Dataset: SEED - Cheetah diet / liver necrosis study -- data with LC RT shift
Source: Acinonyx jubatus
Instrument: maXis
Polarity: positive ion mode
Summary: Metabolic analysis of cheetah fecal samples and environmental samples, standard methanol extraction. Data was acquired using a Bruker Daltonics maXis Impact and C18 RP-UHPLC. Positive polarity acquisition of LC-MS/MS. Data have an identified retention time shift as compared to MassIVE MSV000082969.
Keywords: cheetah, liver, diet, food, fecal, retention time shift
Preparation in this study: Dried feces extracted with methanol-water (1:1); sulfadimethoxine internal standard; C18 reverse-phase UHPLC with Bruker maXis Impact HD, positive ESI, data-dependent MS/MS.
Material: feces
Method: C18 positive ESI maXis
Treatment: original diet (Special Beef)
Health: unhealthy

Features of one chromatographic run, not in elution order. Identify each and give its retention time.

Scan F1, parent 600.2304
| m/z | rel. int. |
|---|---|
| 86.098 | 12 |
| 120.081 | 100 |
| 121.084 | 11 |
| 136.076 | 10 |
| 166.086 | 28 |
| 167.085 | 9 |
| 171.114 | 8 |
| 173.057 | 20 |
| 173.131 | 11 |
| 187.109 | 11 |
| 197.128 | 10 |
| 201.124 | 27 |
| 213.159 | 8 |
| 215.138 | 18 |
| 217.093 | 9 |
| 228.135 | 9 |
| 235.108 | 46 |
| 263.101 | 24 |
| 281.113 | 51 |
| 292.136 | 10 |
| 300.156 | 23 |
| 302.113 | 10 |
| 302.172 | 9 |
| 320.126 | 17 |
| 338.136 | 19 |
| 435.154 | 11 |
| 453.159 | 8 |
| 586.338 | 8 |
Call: C28H34N5O10+; most likely C28H33N5O10 as [M+H]+. No structure assigned. Likely class: Polypeptides. Estimated probability 0.99. It comes off at 3.4 min.
Chance of each structure for C28H33N5O10 [M+H]+: NC(Cc1ccccc1)C(=O)NC(CC(=O)O)C(=O)NCC(=O)NC(CC(=O)O)C(=O)NC(Cc1ccccc1)C(=O)O (in silico), p=23%; none of these, p=77%
Assigned peaks: 338.136 C15H20N3O6+; 302.172 C13H24N3O5+; 302.113 C15H16N3O4+; 300.156 C13H22N3O5+; 281.113 C13H17N2O5+; 235.108 C12H15N2O3+; 228.135 C10H18N3O3+; 217.093 C7H13N4O4+; 201.124 C9H17N2O3+; 197.128 C10H17N2O2+; 171.114 C8H15N2O2+; 166.086 C9H12NO2+; 136.076 C8H10NO+; 120.081 C8H10N+; 86.098 C5H12N+

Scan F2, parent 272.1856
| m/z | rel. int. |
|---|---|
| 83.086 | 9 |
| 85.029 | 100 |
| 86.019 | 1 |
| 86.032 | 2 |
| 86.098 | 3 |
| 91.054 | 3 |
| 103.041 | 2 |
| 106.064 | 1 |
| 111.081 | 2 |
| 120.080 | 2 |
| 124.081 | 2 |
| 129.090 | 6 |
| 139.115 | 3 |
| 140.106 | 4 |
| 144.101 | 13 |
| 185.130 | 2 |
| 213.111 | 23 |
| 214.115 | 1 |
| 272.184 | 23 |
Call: Level 3: CAR 7:1 | C14H25NO4 | [M+H]+. It comes off at 3.4 min.
Assigned peaks: 272.184 precursor; 85.029 C4H5O2+ loss of C10H21NO2; 83.086 C6H11+ loss of C8H15NO4

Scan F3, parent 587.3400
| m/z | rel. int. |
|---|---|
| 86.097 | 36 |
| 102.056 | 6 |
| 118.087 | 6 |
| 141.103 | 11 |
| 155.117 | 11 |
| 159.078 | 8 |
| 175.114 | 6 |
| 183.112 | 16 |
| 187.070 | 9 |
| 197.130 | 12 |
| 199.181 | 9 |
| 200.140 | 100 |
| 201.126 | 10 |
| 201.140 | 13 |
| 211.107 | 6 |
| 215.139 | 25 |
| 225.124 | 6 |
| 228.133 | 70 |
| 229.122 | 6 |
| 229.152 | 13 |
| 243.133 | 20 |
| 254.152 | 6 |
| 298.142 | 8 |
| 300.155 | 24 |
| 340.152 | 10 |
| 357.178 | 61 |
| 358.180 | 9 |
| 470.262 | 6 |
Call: C26H47N6O9+; most likely C26H46N6O9 as [M+H]+. No structure assigned. Likely class: Carboxylic acids and derivatives. Estimated probability 0.96. It comes off at 3.6 min.
Assigned peaks: 470.262 C21H36N5O7+ loss of C5H11NO2; 357.178 C15H25N4O6+; 340.152 C17H24O7+•; 300.155 C13H22N3O5+; 243.133 C9H17N5O3+•; 228.133 C8H16N6O2+•; 225.124 C11H17N2O3+; 215.139 C10H19N2O3+; 200.140 C9H18N3O2+; 199.181 C11H23N2O+; 197.130 C10H17N2O2+; 183.112 C9H15N2O2+; 159.078 C6H11N2O3+; 141.103 C7H13N2O+; 118.087 C5H12NO2+; 102.056 C4H8NO2+; 86.097 C5H12N+

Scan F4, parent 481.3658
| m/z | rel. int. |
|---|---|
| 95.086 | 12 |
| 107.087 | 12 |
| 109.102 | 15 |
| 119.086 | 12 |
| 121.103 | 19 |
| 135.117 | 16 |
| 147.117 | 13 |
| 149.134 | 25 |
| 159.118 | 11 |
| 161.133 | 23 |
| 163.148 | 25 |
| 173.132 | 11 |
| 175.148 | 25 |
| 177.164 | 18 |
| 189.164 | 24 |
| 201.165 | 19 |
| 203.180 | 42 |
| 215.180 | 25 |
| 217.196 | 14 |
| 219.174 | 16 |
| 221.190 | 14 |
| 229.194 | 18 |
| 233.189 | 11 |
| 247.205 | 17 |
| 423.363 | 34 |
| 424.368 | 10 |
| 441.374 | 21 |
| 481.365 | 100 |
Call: The ion is C30H50NaO3+. Estimated probability 0.97. It comes off at 7.4 min.
Assigned peaks: 481.365 precursor; 441.374 C30H49O2+ loss of HNaO; 423.363 C30H47O+ loss of H3NaO2; 233.189 C14H26NaO+; 221.190 C15H25O+; 219.174 C15H23O+; 217.196 C16H25+; 215.180 C16H23+; 203.180 C15H23+; 201.165 C15H21+; 189.164 C14H21+; 177.164 C13H21+; 175.148 C13H19+; 163.148 C12H19+; 161.133 C12H17+; 159.118 C12H15+; 149.134 C11H17+; 147.117 C11H15+; 135.117 C10H15+; 119.086 C9H11+; 95.086 C7H11+

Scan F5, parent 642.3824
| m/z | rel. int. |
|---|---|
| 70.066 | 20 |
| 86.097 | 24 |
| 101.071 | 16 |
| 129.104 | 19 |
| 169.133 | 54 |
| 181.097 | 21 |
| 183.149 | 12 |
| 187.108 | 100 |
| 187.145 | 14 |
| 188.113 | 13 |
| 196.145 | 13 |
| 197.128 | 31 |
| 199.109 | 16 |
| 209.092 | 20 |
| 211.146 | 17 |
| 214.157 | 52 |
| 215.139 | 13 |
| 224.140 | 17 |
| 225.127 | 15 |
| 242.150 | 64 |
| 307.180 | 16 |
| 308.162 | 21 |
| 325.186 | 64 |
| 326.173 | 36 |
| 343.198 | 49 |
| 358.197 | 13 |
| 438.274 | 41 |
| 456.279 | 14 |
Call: C29H52N7O9+; most likely C29H51N7O9 as [M+H]+. No structure assigned. Estimated probability 0.92. It comes off at 3.5 min.
Assigned peaks: 456.279 C16H38N7O8+ loss of C13H14O; 438.274 C23H38N2O6+•; 358.197 C14H26N6O5+•; 343.198 C15H27N4O5+; 326.173 C16H20N7O+; 325.186 C14H29O8+; 308.162 C16H18N7+; 307.180 C18H21N5+•; 242.150 C11H20N3O3+; 225.127 C16H17O+; 224.140 C11H18N3O2+; 215.139 C10H19N2O3+; 209.092 C10H13N2O3+; 197.128 C10H17N2O2+; 196.145 C10H18N3O+; 187.145 C9H19N2O2+; 187.108 C8H15N2O3+; 183.149 C10H19N2O+; 181.097 C9H13N2O2+; 169.133 C9H17N2O+; 101.071 C4H9N2O+; 86.097 C5H12N+; 70.066 C4H8N+

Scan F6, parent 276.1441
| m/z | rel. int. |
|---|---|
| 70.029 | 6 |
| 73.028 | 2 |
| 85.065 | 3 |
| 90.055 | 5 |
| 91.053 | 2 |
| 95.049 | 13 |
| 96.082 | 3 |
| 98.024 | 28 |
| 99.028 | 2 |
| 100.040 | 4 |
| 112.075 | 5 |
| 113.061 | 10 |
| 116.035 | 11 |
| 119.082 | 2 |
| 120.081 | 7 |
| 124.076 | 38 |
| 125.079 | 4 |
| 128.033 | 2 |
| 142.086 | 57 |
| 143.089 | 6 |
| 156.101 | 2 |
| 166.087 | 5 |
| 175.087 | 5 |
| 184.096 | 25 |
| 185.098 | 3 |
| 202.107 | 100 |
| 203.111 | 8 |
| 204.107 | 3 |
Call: C12H22NO6+; most likely C12H21NO6 as [M+H]+. No structure assigned. Estimated probability 0.97. It comes off at 3.5 min.
Chance of each structure for C12H21NO6 [M+H]+: CCC(=O)OCC(C)(C)C(O)C(=O)NCCC(=O)O (in silico), p=20%; CCC(=O)OC(=O)CCNC(=O)C(O)C(C)(C)CO, p=5%; none of these, p=75%
Assigned peaks: 202.107 C9H16NO4+ loss of C3H6O2; 166.087 C9H12NO2+ loss of C3H10O4; 142.086 C7H12NO2+ loss of C5H10O4; 124.076 C7H10NO+ loss of C5H12O5; 120.081 C8H10N+ loss of C4H12O6; 116.035 C4H6NO3+ loss of C8H16O3; 113.061 C6H9O2+ loss of C6H13NO4; 112.075 C6H10NO+ loss of C6H12O5; 100.040 C4H6NO2+ loss of C8H16O4; 98.024 C4H4NO2+ loss of C8H18O4; 95.049 C6H7O+ loss of C6H15NO5; 90.055 C3H8NO2+ loss of C9H14O4; 70.029 C3H4NO+

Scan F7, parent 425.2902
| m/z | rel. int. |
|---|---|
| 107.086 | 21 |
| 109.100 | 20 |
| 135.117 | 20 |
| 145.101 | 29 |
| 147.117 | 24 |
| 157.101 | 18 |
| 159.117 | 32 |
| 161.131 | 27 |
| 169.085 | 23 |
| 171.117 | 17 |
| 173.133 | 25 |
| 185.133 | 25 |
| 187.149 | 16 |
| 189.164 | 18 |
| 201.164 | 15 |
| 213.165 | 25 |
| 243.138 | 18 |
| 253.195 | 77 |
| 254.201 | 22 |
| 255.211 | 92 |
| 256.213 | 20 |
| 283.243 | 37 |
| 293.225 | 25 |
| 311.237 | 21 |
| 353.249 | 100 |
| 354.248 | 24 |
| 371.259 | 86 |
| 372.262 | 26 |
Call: C24H41O6+; most likely C24H40O6 as [M+H]+. No structure assigned. Likely class: Steroids and steroid derivatives. Estimated probability 0.91. It comes off at 4.7 min.
Assigned peaks: 371.259 C24H35O3+ loss of 3 H2O; 353.249 C24H33O2+ loss of H8O4; 311.237 C22H31O+ loss of C2H10O5; 283.243 C21H31+ loss of C3H10O6; 213.165 C16H21+; 201.164 C15H21+; 189.164 C14H21+; 187.149 C14H19+; 185.133 C14H17+; 173.133 C13H17+; 171.117 C13H15+; 169.085 C9H13O3+; 159.117 C12H15+; 157.101 C12H13+; 147.117 C11H15+; 145.101 C11H13+; 135.117 C10H15+; 107.086 C8H11+

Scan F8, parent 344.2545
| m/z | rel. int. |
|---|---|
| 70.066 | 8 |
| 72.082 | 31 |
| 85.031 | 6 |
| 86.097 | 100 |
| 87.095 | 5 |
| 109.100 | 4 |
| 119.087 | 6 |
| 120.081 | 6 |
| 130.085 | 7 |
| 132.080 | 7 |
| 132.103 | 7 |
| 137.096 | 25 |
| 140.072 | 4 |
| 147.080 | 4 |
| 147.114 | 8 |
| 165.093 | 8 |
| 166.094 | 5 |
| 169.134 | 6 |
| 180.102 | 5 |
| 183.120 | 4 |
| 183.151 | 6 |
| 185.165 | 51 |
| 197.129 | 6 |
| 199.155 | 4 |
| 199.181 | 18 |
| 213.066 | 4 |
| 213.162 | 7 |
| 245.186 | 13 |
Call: C17H34N3O4+; most likely C17H33N3O4 as [M+H]+. No structure assigned. Estimated probability 0.95. It comes off at 3.5 min.
Assigned peaks: 245.186 C12H25N2O3+ loss of C5H9NO; 199.181 C11H23N2O+ loss of C6H11NO3; 197.129 C10H17N2O2+ loss of C7H17NO2; 185.165 C10H21N2O+ loss of C7H13NO3; 180.102 C10H14NO2+ loss of C7H20N2O2; 169.134 C9H17N2O+ loss of C8H17NO3; 147.114 C6H15N2O2+ loss of C11H19NO2; 147.080 C10H11O+ loss of C7H23N3O3; 140.072 C7H10NO2+; 137.096 C9H13O+; 132.103 C6H14NO2+; 120.081 C8H10N+; 86.097 C5H12N+; 72.082 C4H10N+; 70.066 C4H8N+

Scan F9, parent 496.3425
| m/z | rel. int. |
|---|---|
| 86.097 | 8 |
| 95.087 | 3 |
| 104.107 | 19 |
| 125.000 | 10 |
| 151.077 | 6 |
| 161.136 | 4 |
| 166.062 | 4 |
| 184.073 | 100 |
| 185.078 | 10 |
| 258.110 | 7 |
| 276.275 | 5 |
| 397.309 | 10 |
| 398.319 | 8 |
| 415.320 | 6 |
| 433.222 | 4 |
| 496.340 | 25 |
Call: The ion is C24H51NO7P+. Likely class: Glycerophospholipids. Estimated probability 0.99. It comes off at 6.7 min.
Assigned peaks: 496.340 precursor; 397.309 C20H46O5P+ loss of C4H5NO2; 258.110 C8H21NO6P+; 184.073 C5H15NO4P+; 125.000 C2H6O4P+; 104.107 C5H14NO+; 86.097 C5H12N+

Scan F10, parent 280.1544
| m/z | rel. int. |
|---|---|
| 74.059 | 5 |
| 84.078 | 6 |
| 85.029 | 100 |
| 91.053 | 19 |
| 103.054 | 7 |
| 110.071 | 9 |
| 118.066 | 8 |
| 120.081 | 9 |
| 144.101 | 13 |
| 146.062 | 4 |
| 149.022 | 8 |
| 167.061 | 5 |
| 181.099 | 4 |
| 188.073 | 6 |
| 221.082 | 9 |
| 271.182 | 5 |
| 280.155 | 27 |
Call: The ion is C15H22NO4+. Estimated probability 0.99. It comes off at 3.0 min.
Assigned peaks: 280.155 precursor; 221.082 C12H13O4+ loss of C3H9N; 144.101 C7H14NO2+ loss of C8H8O2; 120.081 C8H10N+ loss of C7H12O4; 118.066 C8H8N+ loss of C7H14O4; 103.054 C8H7+ loss of C7H15NO4; 85.029 C4H5O2+ loss of C11H17NO2
